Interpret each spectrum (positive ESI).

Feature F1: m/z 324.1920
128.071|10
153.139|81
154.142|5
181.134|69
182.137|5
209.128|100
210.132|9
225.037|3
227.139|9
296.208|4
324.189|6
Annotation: Likely formula C16H25N3O4 ([M+H]+, ion C16H26N3O4+). Confidence 0.98. Retention time: 1.9 min.
Peaks: m/z 128.071 C6H10NO2+ (loss of C10H16N2O2); m/z 153.139 C9H17N2+ (loss of C7H9NO4); m/z 181.134 C10H17N2O+ (loss of C6H9NO3); m/z 209.128 C11H17N2O2+ (loss of C5H9NO2); m/z 227.139 C11H19N2O3+ (loss of C5H7NO); m/z 324.189 C16H26N3O4+ (precursor)

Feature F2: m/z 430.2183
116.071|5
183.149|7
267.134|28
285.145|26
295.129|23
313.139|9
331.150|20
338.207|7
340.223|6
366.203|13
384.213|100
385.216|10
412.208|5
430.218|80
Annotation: Likely formula C19H31N3O8 ([M+H]+, ion C19H32N3O8+). Likely class: Carboxylic acids and derivatives. Confidence 0.96. Retention time: 2.0 min.
Peaks: m/z 116.071 C5H10NO2+; m/z 183.149 C10H19N2O+; m/z 267.134 C13H19N2O4+ (loss of C6H13NO4); m/z 285.145 C13H21N2O5+ (loss of C6H11NO3); m/z 295.129 C14H19N2O5+ (loss of C5H13NO3); m/z 313.139 C14H21N2O6+ (loss of C5H11NO2); m/z 331.150 C14H23N2O7+ (loss of C5H9NO); m/z 338.207 C17H28N3O4+ (loss of C2H4O4); m/z 340.223 C17H30N3O4+ (loss of C2H2O4); m/z 366.203 C18H28N3O5+ (loss of CH2O2 + H2O); m/z 384.213 C18H30N3O6+ (loss of CH2O2); m/z 412.208 C19H30N3O7+ (loss of H2O); m/z 430.218 C19H32N3O8+ (precursor)

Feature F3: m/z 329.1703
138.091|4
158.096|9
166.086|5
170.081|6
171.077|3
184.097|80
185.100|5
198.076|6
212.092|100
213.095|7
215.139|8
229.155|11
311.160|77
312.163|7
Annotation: Likely formula C15H24N2O6 ([M+H]+, ion C15H25N2O6+). Confidence 0.98. Retention time: 2.7 min.
Chance of each structure for C15H24N2O6 [M+H]+: 0.21 CC(C)C(NC(=O)C1CCCN1C(=O)CCCC(=O)O)C(=O)O (in silico); 0.79 not listed
Peaks: m/z 138.091 C8H12NO+ (loss of C7H13NO5); m/z 158.096 C11H12N+ (loss of C4H13NO6); m/z 166.086 C9H12NO2+ (loss of C6H13NO4); m/z 170.081 C8H12NO3+ (loss of C7H13NO3); m/z 184.097 C9H14NO3+ (loss of C6H11NO3); m/z 198.076 C9H12NO4+ (loss of C6H13NO2); m/z 212.092 C10H14NO4+ (loss of C5H11NO2); m/z 215.139 C10H19N2O3+ (loss of C5H6O3); m/z 229.155 C11H21N2O3+ (loss of C4H4O3); m/z 311.160 C15H23N2O5+ (loss of H2O)

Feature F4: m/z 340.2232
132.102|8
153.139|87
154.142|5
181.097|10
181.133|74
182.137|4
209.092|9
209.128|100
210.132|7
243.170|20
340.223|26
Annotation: Likely formula C17H29N3O4 ([M+H]+, ion C17H30N3O4+). Confidence 0.98. Retention time: 2.4 min.
Peaks: m/z 132.102 C6H14NO2+; m/z 153.139 C9H17N2+ (loss of C8H13NO4); m/z 181.097 C9H13N2O2+ (loss of C8H17NO2); m/z 181.133 C10H17N2O+ (loss of C7H13NO3); m/z 209.092 C10H13N2O3+ (loss of C7H17NO); m/z 209.128 C11H17N2O2+ (loss of C6H13NO2); m/z 243.170 C12H23N2O3+ (loss of C5H7NO); m/z 340.223 C17H30N3O4+ (precursor)

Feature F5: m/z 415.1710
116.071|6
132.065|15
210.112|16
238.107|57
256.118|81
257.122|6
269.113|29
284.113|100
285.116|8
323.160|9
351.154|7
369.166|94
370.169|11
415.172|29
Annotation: Ion formula probably C18H27N2O9+. Confidence 0.51. Retention time: 2.0 min.
Peaks: m/z 116.071 C5H10NO2+; m/z 132.065 C5H10NO3+; m/z 210.112 C11H16NO3+; m/z 238.107 C12H16NO4+ (loss of C6H11NO5); m/z 256.118 C12H18NO5+ (loss of C6H9NO4); m/z 269.113 C12H17N2O5+ (loss of C6H10O4); m/z 284.113 C13H18NO6+ (loss of C5H9NO3); m/z 323.160 C16H23N2O5+ (loss of C2H4O4); m/z 351.154 C17H23N2O6+ (loss of CH2O2 + H2O); m/z 369.166 C17H25N2O7+ (loss of CH2O2); m/z 415.172 C18H27N2O9+ (precursor)

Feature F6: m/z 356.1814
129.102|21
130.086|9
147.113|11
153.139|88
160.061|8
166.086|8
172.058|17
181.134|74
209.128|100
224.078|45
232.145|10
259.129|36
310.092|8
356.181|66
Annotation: Likely formula C16H25N3O6 ([M+H]+, ion C16H26N3O6+). Confidence 0.94. Retention time: 0.6 min.
Peaks: m/z 129.102 C6H13N2O+; m/z 130.086 C6H12NO2+; m/z 147.113 C6H15N2O2+; m/z 153.139 C9H17N2+; m/z 160.061 C6H10NO4+ (loss of C10H16N2O2); m/z 166.086 C9H12NO2+ (loss of C7H14N2O4); m/z 181.134 C10H17N2O+ (loss of C6H9NO5); m/z 209.128 C11H17N2O2+ (loss of C5H9NO4); m/z 232.145 C13H18N3O+ (loss of C3H8O5); m/z 259.129 C11H19N2O5+ (loss of C5H7NO); m/z 356.181 C16H26N3O6+ (precursor)

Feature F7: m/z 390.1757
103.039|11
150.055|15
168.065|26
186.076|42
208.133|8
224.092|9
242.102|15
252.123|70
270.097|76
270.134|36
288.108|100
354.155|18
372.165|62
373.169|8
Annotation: Ion formula C17H28NO9+; adduct and structure open. Confidence 1.00. Retention time: 2.6 min.
Peaks: m/z 103.039 C4H7O3+; m/z 150.055 C8H8NO2+; m/z 168.065 C8H10NO3+; m/z 186.076 C8H12NO4+; m/z 208.133 C12H18NO2+ (loss of C5H10O7); m/z 224.092 C11H14NO4+ (loss of C6H14O5); m/z 242.102 C11H16NO5+ (loss of C6H12O4); m/z 252.123 C13H18NO4+ (loss of C4H10O5); m/z 270.097 C12H16NO6+ (loss of C5H12O3); m/z 270.134 C13H20NO5+ (loss of C4H8O4); m/z 288.108 C12H18NO7+ (loss of C5H10O2); m/z 354.155 C17H24NO7+ (loss of 2 H2O); m/z 372.165 C17H26NO8+ (loss of H2O)

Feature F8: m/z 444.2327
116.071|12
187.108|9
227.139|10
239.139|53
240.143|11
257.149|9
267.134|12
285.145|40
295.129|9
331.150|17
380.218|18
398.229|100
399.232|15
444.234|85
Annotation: Likely formula C20H33N3O8 ([M+H]+, ion C20H34N3O8+). Likely class: Carboxylic acids and derivatives. Confidence 0.91. Retention time: 2.4 min.
Peaks: m/z 116.071 C5H10NO2+; m/z 187.108 C8H15N2O3+; m/z 227.139 C11H19N2O3+; m/z 239.139 C12H19N2O3+; m/z 257.149 C12H21N2O4+ (loss of C8H13NO4); m/z 267.134 C13H19N2O4+ (loss of C7H15NO4); m/z 285.145 C13H21N2O5+ (loss of C7H13NO3); m/z 295.129 C14H19N2O5+ (loss of C6H15NO3); m/z 331.150 C14H23N2O7+ (loss of C6H11NO); m/z 380.218 C19H30N3O5+ (loss of CH2O2 + H2O); m/z 398.229 C19H32N3O6+ (loss of CH2O2); m/z 444.234 C20H34N3O8+ (precursor)

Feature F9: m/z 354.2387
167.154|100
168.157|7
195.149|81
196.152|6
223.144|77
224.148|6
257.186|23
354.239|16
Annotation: Likely formula C18H31N3O4 ([M+H]+, ion C18H32N3O4+). Confidence 0.92. Retention time: 2.7 min.
Peaks: m/z 167.154 C10H19N2+ (loss of C8H13NO4); m/z 195.149 C11H19N2O+ (loss of C7H13NO3); m/z 223.144 C12H19N2O2+ (loss of C6H13NO2); m/z 257.186 C13H25N2O3+ (loss of C5H7NO); m/z 354.239 C18H32N3O4+ (precursor)

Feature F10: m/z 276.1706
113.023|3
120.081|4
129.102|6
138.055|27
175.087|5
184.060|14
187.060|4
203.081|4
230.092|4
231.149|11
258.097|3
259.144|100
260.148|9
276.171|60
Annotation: Ion formula C15H22N3O2+; adduct and structure open. Confidence 0.99. Retention time: 0.6 min.
Chance of each structure for C15H21N3O2 [M+H]+: 0.39 3-(4-aminobutyl)-6-benzylpiperazine-2,5-dione, NCCCCC1NC(=O)C(Cc2ccccc2)NC1=O; 0.61 not listed
Peaks: m/z 120.081 C8H10N+ (loss of C7H12N2O2); m/z 129.102 C6H13N2O+ (loss of C9H9NO); m/z 138.055 C7H8NO2+ (loss of C8H14N2); m/z 175.087 C10H11N2O+ (loss of C5H11NO); m/z 203.081 C11H11N2O2+ (loss of C4H11N); m/z 231.149 C14H19N2O+ (loss of CH3NO); m/z 259.144 C15H19N2O2+ (loss of NH3); m/z 276.171 C15H22N3O2+ (precursor)

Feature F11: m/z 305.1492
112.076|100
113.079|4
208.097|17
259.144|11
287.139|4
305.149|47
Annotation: Likely formula C16H20N2O4 ([M+H]+, ion C16H21N2O4+). Confidence 0.97. Retention time: 2.0 min.
Chance of each structure for C16H20N2O4 [M+H]+: 0.23 CC(=O)N1CCCC1C(=O)NC(Cc1ccccc1)C(=O)O; 0.04 CC(=O)NC(Cc1ccccc1)C(=O)N1CCCC1C(=O)O; 0.73 not listed
Peaks: m/z 112.076 C6H10NO+ (loss of C10H11NO3); m/z 208.097 C11H14NO3+ (loss of C5H7NO); m/z 259.144 C15H19N2O2+ (loss of CH2O2); m/z 287.139 C16H19N2O3+ (loss of H2O); m/z 305.149 C16H21N2O4+ (precursor)

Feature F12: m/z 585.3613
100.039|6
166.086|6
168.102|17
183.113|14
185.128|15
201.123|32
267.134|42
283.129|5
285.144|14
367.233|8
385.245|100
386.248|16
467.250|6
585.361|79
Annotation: Putatively dehydroxynocardamine (C27H48N6O8, [M+H]+): O=C1CCC(=O)NCCCCCN(O)C(=O)CCC(=O)NCCCCCN(O)C(=O)CCC(=O)NCCCCCN1. Retention time: 2.8 min.
Peaks: m/z 100.039 C4H6NO2+; m/z 166.086 C9H12NO2+; m/z 168.102 C9H14NO2+; m/z 183.113 C9H15N2O2+; m/z 185.128 C9H17N2O2+; m/z 201.123 C9H17N2O3+; m/z 267.134 C13H19N2O4+; m/z 283.129 C13H19N2O5+; m/z 285.144 C13H21N2O5+; m/z 385.245 C18H33N4O5+; m/z 467.250 C22H35N4O7+ (loss of C5H14N2O); m/z 585.361 C27H49N6O8+ (precursor)

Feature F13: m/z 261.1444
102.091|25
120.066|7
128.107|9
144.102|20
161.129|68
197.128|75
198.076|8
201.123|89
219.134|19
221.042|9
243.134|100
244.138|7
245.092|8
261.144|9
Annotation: Likely formula C11H20N2O5 ([M+H]+, ion C11H21N2O5+). Confidence 0.96. Retention time: 1.5 min.
Chance of each structure for C11H20N2O5 [M+H]+: 0.20 CC(=O)N(O)CCCCCNC(=O)CCC(=O)O (in silico); 0.80 not listed
Peaks: m/z 102.091 C5H12NO+ (loss of C6H9NO4); m/z 120.066 C4H10NO3+ (loss of C7H11NO2); m/z 128.107 C7H14NO+ (loss of C4H7NO4); m/z 144.102 C7H14NO2+ (loss of C4H7NO3); m/z 161.129 C7H17N2O2+ (loss of C4H4O3); m/z 197.128 C10H17N2O2+ (loss of CH2O2 + H2O); m/z 198.076 C9H12NO4+ (loss of C2H9NO); m/z 201.123 C9H17N2O3+ (loss of C2H4O2); m/z 219.134 C9H19N2O4+ (loss of C2H2O); m/z 243.134 C11H19N2O4+ (loss of H2O); m/z 261.144 C11H21N2O5+ (precursor)

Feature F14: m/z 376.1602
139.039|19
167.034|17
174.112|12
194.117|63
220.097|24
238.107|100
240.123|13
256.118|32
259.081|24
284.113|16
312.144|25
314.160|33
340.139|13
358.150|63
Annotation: Ion formula C16H26NO9+; adduct and structure open. Confidence 0.99. Retention time: 2.3 min.
Peaks: m/z 139.039 C7H7O3+; m/z 167.034 C8H7O4+; m/z 174.112 C8H16NO3+; m/z 194.117 C11H16NO2+ (loss of C5H10O7); m/z 238.107 C12H16NO4+ (loss of C4H10O5); m/z 240.123 C12H18NO4+ (loss of C4H8O5); m/z 256.118 C12H18NO5+ (loss of C4H8O4); m/z 259.081 C11H15O7+ (loss of C5H11NO2); m/z 284.113 C13H18NO6+ (loss of C3H8O3); m/z 312.144 C15H22NO6+ (loss of CH2O2 + H2O); m/z 314.160 C15H24NO6+ (loss of CH2O3); m/z 340.139 C16H22NO7+ (loss of 2 H2O); m/z 358.150 C16H24NO8+ (loss of H2O)

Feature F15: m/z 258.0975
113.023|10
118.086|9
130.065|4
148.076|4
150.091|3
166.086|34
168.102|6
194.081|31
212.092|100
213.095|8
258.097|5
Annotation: Ion formula C11H16NO6+; adduct and structure open. Confidence 1.00. Retention time: 2.2 min.
Peaks: m/z 113.023 C5H5O3+ (loss of C6H11NO3); m/z 118.086 C5H12NO2+ (loss of C6H4O4); m/z 130.065 C9H8N+ (loss of C2H8O6); m/z 166.086 C9H12NO2+ (loss of C2H4O4); m/z 168.102 C9H14NO2+ (loss of C2H2O4); m/z 194.081 C10H12NO3+ (loss of CH2O2 + H2O); m/z 212.092 C10H14NO4+ (loss of CH2O2); m/z 258.097 C11H16NO6+ (precursor)

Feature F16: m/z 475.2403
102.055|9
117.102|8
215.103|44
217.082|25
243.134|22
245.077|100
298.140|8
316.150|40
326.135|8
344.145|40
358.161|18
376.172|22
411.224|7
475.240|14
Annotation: Likely formula C20H34N4O9 ([M+H]+, ion C20H35N4O9+). Confidence 0.98. Retention time: 1.7 min.
Peaks: m/z 102.055 C4H8NO2+; m/z 117.102 C5H13N2O+; m/z 215.103 C9H15N2O4+; m/z 217.082 C8H13N2O5+; m/z 243.134 C11H19N2O4+; m/z 245.077 C9H13N2O6+; m/z 298.140 C13H20N3O5+ (loss of C7H15NO4); m/z 316.150 C13H22N3O6+ (loss of C7H13NO3); m/z 326.135 C14H20N3O6+ (loss of C6H15NO3); m/z 344.145 C14H22N3O7+ (loss of C6H13NO2); m/z 358.161 C15H24N3O7+ (loss of C5H11NO2); m/z 376.172 C15H26N3O8+ (loss of C5H9NO); m/z 411.224 C19H31N4O6+ (loss of CH2O2 + H2O); m/z 475.240 C20H35N4O9+ (precursor)

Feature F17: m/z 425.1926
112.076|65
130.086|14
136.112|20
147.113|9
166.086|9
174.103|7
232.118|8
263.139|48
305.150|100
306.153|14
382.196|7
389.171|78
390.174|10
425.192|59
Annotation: Likely formula C20H28N2O8 ([M+H]+, ion C20H29N2O8+). Likely class: Carboxylic acids and derivatives. Confidence 0.97. Retention time: 1.9 min.
Peaks: m/z 112.076 C6H10NO+; m/z 130.086 C6H12NO2+; m/z 136.112 C9H14N+; m/z 147.113 C6H15N2O2+; m/z 166.086 C9H12NO2+; m/z 232.118 C10H18NO5+ (loss of C10H11NO3); m/z 263.139 C14H19N2O3+ (loss of C6H10O5); m/z 305.150 C16H21N2O4+ (loss of C4H8O4); m/z 389.171 C20H25N2O6+ (loss of 2 H2O); m/z 425.192 C20H29N2O8+ (precursor)

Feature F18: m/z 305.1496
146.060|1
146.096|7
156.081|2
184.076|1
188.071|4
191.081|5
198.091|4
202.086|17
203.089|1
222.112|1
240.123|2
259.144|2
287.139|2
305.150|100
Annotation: Likely formula C16H20N2O4 ([M+H]+, ion C16H21N2O4+). Confidence 0.92. Retention time: 2.5 min.
Peaks: m/z 146.060 C9H8NO+ (loss of C7H13NO3); m/z 146.096 C10H12N+ (loss of C6H9NO4); m/z 156.081 C11H10N+ (loss of C5H11NO4); m/z 184.076 C12H10NO+ (loss of C4H11NO3); m/z 188.071 C11H10NO2+ (loss of C5H11NO2); m/z 191.081 C10H11N2O2+ (loss of C6H10O2); m/z 198.091 C13H12NO+ (loss of C3H9NO3); m/z 202.086 C12H12NO2+ (loss of C4H9NO2); m/z 222.112 C12H16NO3+ (loss of C4H5NO); m/z 240.123 C12H18NO4+ (loss of C4H3N); m/z 259.144 C15H19N2O2+ (loss of CH2O2); m/z 287.139 C16H19N2O3+ (loss of H2O); m/z 305.150 C16H21N2O4+ (precursor)

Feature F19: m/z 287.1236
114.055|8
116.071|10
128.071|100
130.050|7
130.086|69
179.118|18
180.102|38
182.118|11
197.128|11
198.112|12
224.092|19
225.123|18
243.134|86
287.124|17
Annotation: Ion formula C12H19N2O6+; adduct and structure open. Confidence 0.99. Retention time: 0.6 min.
Peaks: m/z 114.055 C5H8NO2+ (loss of C7H11NO4); m/z 116.071 C5H10NO2+ (loss of C7H9NO4); m/z 128.071 C6H10NO2+ (loss of C6H9NO4); m/z 130.050 C5H8NO3+ (loss of C7H11NO3); m/z 130.086 C6H12NO2+ (loss of C6H7NO4); m/z 179.118 C10H15N2O+ (loss of C2H4O5); m/z 180.102 C10H14NO2+ (loss of C2H5NO4); m/z 182.118 C10H16NO2+ (loss of C2H3NO4); m/z 197.128 C10H17N2O2+ (loss of C2H2O4); m/z 198.112 C10H16NO3+ (loss of C2H3NO3); m/z 224.092 C11H14NO4+ (loss of CH5NO2); m/z 225.123 C11H17N2O3+ (loss of CH2O3); m/z 243.134 C11H19N2O4+ (loss of CO2); m/z 287.124 C12H19N2O6+ (precursor)

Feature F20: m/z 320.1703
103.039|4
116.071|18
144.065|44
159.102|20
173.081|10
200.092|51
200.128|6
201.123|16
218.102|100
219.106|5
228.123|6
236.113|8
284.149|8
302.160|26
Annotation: Likely formula C14H25NO7 ([M+H]+, ion C14H26NO7+). Confidence 0.89. Retention time: 2.3 min.
Peaks: m/z 116.071 C5H10NO2+; m/z 144.065 C6H10NO3+ (loss of C8H16O4); m/z 159.102 C8H15O3+ (loss of C6H11NO4); m/z 173.081 C8H13O4+ (loss of C6H13NO3); m/z 200.092 C9H14NO4+ (loss of C5H12O3); m/z 200.128 C10H18NO3+ (loss of C4H8O4); m/z 218.102 C9H16NO5+ (loss of C5H10O2); m/z 228.123 C11H18NO4+ (loss of C3H8O3); m/z 236.113 C9H18NO6+ (loss of C5H8O); m/z 284.149 C14H22NO5+ (loss of 2 H2O); m/z 302.160 C14H24NO6+ (loss of H2O)

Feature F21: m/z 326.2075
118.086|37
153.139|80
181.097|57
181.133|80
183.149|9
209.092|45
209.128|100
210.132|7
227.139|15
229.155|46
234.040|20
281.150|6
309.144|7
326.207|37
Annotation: Likely formula C16H27N3O4 ([M+H]+, ion C16H28N3O4+). Confidence 0.97. Retention time: 1.6 min.
Peaks: m/z 118.086 C5H12NO2+; m/z 153.139 C9H17N2+ (loss of C7H11NO4); m/z 181.097 C9H13N2O2+ (loss of C7H15NO2); m/z 181.133 C10H17N2O+ (loss of C6H11NO3); m/z 183.149 C10H19N2O+ (loss of C6H9NO3); m/z 209.092 C10H13N2O3+ (loss of C6H15NO); m/z 209.128 C11H17N2O2+ (loss of C5H11NO2); m/z 227.139 C11H19N2O3+ (loss of C5H9NO); m/z 229.155 C11H21N2O3+ (loss of C5H7NO); m/z 281.150 C14H21N2O4+ (loss of C2H7N); m/z 326.207 C16H28N3O4+ (precursor)

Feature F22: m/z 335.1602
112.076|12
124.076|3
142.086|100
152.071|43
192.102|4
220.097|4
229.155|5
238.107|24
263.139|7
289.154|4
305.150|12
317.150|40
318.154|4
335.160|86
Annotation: Likely formula C17H22N2O5 ([M+H]+, ion C17H23N2O5+). Confidence 0.98. Retention time: 2.1 min.
Peaks: m/z 112.076 C6H10NO+; m/z 142.086 C7H12NO2+ (loss of C10H11NO3); m/z 152.071 C8H10NO2+ (loss of C9H13NO3); m/z 192.102 C11H14NO2+ (loss of C6H9NO3); m/z 238.107 C12H16NO4+ (loss of C5H7NO); m/z 263.139 C14H19N2O3+ (loss of C3H4O2); m/z 305.150 C16H21N2O4+ (loss of CH2O); m/z 317.150 C17H21N2O4+ (loss of H2O); m/z 335.160 C17H23N2O5+ (precursor)

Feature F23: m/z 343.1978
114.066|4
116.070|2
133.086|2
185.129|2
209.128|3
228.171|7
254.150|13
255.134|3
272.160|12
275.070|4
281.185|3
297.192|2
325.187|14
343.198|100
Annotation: Ion formula probably C15H27N4O5+. Confidence 0.81. Retention time: 2.1 min.
Peaks: m/z 114.066 C4H8N3O+; m/z 116.070 C5H10NO2+; m/z 133.086 C6H13O3+; m/z 185.129 C9H17N2O2+ (loss of C6H10N2O3); m/z 209.128 C11H17N2O2+ (loss of C4H10N2O3); m/z 228.171 C11H22N3O2+ (loss of C4H5NO3); m/z 254.150 C12H20N3O3+ (loss of C3H7NO2); m/z 255.134 C12H19N2O4+ (loss of C3H8N2O); m/z 272.160 C12H22N3O4+ (loss of C3H5NO); m/z 297.192 C14H25N4O3+ (loss of CH2O2); m/z 325.187 C15H25N4O4+ (loss of H2O); m/z 343.198 C15H27N4O5+ (precursor)

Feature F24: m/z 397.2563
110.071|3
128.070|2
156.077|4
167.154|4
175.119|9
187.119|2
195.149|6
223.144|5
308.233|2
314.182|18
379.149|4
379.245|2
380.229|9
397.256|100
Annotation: Ion formula probably C18H33N6O4+. Confidence 0.76. Retention time: 0.6 min.
Peaks: m/z 110.071 C5H8N3+; m/z 128.070 C6H10NO2+; m/z 156.077 C6H10N3O2+; m/z 167.154 C10H19N2+; m/z 175.119 C6H15N4O2+; m/z 187.119 C7H15N4O2+; m/z 195.149 C11H19N2O+; m/z 223.144 C12H19N2O2+ (loss of C6H14N4O2); m/z 308.233 C17H30N3O2+ (loss of CH3N3O2); m/z 314.182 C13H24N5O4+ (loss of C5H9N); m/z 379.245 C18H31N6O3+ (loss of H2O); m/z 380.229 C18H30N5O4+ (loss of NH3); m/z 397.256 C18H33N6O4+ (precursor)

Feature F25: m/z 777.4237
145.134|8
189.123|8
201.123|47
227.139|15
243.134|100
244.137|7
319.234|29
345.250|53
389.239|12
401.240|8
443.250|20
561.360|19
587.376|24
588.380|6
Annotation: Not annotated. Retention time: 2.5 min.

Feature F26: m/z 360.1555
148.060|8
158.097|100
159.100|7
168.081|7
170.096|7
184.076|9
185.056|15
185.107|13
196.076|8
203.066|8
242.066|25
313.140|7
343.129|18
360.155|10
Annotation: Likely formula C18H21N3O5 ([M+H]+, ion C18H22N3O5+). Confidence 0.96. Retention time: 1.8 min.
Chance of each structure for C18H21N3O5 [M+H]+: 0.14 CC1NC(C(=O)NC(CCC(=O)O)C(=O)O)Cc2c1[nH]c1ccccc21 (in silico); 0.86 not listed
Peaks: m/z 148.060 C5H10NO4+; m/z 158.097 C11H12N+; m/z 168.081 C12H10N+ (loss of C6H12N2O5); m/z 170.096 C12H12N+ (loss of C6H10N2O5); m/z 184.076 C12H10NO+ (loss of C6H12N2O4); m/z 185.056 C7H9N2O4+ (loss of C11H13NO); m/z 185.107 C12H13N2+ (loss of C6H9NO5); m/z 196.076 C13H10NO+ (loss of C5H12N2O4); m/z 203.066 C7H11N2O5+ (loss of C11H11N); m/z 343.129 C18H19N2O5+ (loss of NH3); m/z 360.155 C18H22N3O5+ (precursor)

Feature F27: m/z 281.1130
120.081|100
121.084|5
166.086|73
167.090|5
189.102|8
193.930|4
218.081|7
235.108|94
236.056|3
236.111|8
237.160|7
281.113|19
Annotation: C13H16N2O5, [M+H]+: Asp-Phe or an isomer (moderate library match). NC(CC(=O)O)C(O)=NC(Cc1ccccc1)C(=O)O. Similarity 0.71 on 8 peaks. Retention time: 1.2 min.
Peaks: m/z 120.081 C8H10N+ (loss of C5H7NO5); m/z 166.086 C9H12NO2+ (loss of C4H5NO3); m/z 235.108 C12H15N2O3+ (loss of CH2O2); m/z 281.113 C13H17N2O5+ (precursor)

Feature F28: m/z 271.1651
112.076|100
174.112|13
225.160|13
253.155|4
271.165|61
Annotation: Likely formula C13H22N2O4 ([M+H]+, ion C13H23N2O4+). Confidence 0.98. Retention time: 1.5 min.
Peaks: m/z 112.076 C6H10NO+ (loss of C7H13NO3); m/z 174.112 C8H16NO3+ (loss of C5H7NO); m/z 225.160 C12H21N2O2+ (loss of CH2O2); m/z 271.165 C13H23N2O4+ (precursor)

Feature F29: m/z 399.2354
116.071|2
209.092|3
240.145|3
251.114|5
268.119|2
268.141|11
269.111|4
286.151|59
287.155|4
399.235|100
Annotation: Likely formula C17H30N6O5 ([M+H]+, ion C17H31N6O5+). Confidence 0.96. Retention time: 1.7 min.
Peaks: m/z 209.092 C10H13N2O3+ (loss of C7H18N4O2); m/z 240.145 C10H18N5O2+ (loss of C7H13NO3); m/z 251.114 C11H15N4O3+ (loss of C6H16N2O2); m/z 268.141 C11H18N5O3+ (loss of C6H13NO2); m/z 286.151 C11H20N5O4+ (loss of C6H11NO); m/z 399.235 C17H31N6O5+ (precursor)

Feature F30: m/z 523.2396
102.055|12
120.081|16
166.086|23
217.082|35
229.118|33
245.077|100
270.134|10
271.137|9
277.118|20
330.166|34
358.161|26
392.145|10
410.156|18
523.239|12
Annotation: Likely formula C24H34N4O9 ([M+H]+, ion C24H35N4O9+). Confidence 0.97. Retention time: 2.4 min.
Peaks: m/z 102.055 C4H8NO2+; m/z 120.081 C8H10N+; m/z 166.086 C9H12NO2+; m/z 217.082 C8H13N2O5+; m/z 229.118 C10H17N2O4+; m/z 245.077 C9H13N2O6+; m/z 270.134 C13H20NO5+; m/z 277.118 C14H17N2O4+; m/z 330.166 C14H24N3O6+ (loss of C10H11NO3); m/z 358.161 C15H24N3O7+ (loss of C9H11NO2); m/z 392.145 C18H22N3O7+ (loss of C6H13NO2); m/z 410.156 C18H24N3O8+ (loss of C6H11NO); m/z 523.239 C24H35N4O9+ (precursor)

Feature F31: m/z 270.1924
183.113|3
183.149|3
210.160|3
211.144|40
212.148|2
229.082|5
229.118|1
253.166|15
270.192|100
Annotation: Likely formula C12H23N5O2 ([M+H]+, ion C12H24N5O2+). Confidence 0.98. Retention time: 0.9 min.
Chance of each structure for C12H23N5O2 [M+H]+: 0.43 cyclo(L-Leu-Arg), CC(C)CC1NC(=O)C(CCCNC(=N)N)NC1=O; 0.04 CCC(C)C1NC(=O)C(CCCNC(=N)N)NC1=O (in silico); 0.53 not listed
Peaks: m/z 183.113 C9H15N2O2+ (loss of C3H9N3); m/z 183.149 C10H19N2O+ (loss of C2H5N3O); m/z 210.160 C11H20N3O+ (loss of CH4N2O); m/z 211.144 C11H19N2O2+ (loss of CH5N3); m/z 253.166 C12H21N4O2+ (loss of NH3); m/z 270.192 C12H24N5O2+ (precursor)

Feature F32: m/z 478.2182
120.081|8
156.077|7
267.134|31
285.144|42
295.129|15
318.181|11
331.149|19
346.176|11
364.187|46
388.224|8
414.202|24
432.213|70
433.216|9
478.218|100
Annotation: Likely formula C23H31N3O8 ([M+H]+, ion C23H32N3O8+). Confidence 0.90. Retention time: 2.7 min.
Peaks: m/z 120.081 C8H10N+; m/z 156.077 C6H10N3O2+; m/z 267.134 C13H19N2O4+; m/z 285.144 C13H21N2O5+ (loss of C10H11NO3); m/z 295.129 C14H19N2O5+ (loss of C9H13NO3); m/z 318.181 C17H24N3O3+ (loss of C6H8O5); m/z 331.149 C14H23N2O7+ (loss of C9H9NO); m/z 346.176 C18H24N3O4+ (loss of C5H8O4); m/z 364.187 C18H26N3O5+ (loss of C5H6O3); m/z 388.224 C21H30N3O4+ (loss of C2H2O4); m/z 414.202 C22H28N3O5+ (loss of CH2O2 + H2O); m/z 432.213 C22H30N3O6+ (loss of CH2O2); m/z 478.218 C23H32N3O8+ (precursor)

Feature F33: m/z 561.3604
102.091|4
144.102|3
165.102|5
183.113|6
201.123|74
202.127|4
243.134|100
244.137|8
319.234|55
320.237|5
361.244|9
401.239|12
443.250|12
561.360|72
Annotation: C25H48N6O8, seen as [M+H]+. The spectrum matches deferoxamine, CC(=O)N(O)CCCCCNC(=O)CCC(=O)N(O)CCCCCNC(=O)CCC(=O)N(O)CCCCCN (MSI level 2). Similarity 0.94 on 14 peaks. Retention time: 2.3 min.
Peaks: m/z 102.091 C5H12NO+; m/z 144.102 C7H14NO2+ (piece *CCCCCN(O)C(C)=O); m/z 165.102 C9H13N2O+; m/z 183.113 C9H15N2O2+; m/z 201.123 C9H17N2O3+; m/z 243.134 C11H19N2O4+ (piece *C(=O)CCC(=O)NCCCCCN(O)C(C)=O); m/z 319.234 C14H31N4O4+ (piece *N(O)CCCCCNC(=O)CCC(=O)N(O)CCCCCN); m/z 361.244 C16H33N4O5+; m/z 401.239 C18H33N4O6+ (loss of C7H16N2O2); m/z 443.250 C20H35N4O7+ (loss of C5H14N2O); m/z 561.360 C25H49N6O8+ (precursor)

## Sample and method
Organism: Actinobacteria bacterium OV320
Acquired on: Q Exactive
Study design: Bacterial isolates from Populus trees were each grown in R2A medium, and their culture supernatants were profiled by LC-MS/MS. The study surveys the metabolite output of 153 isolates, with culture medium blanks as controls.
This injection: strain: Actinobacteria bacterium OV320; method: C18 reverse phase, positive mode, Q Exactive; extract: methanol-water (1:1); material: culture supernatant; medium: R2A
Data set: Populus trees 153 microbial isolates
Repository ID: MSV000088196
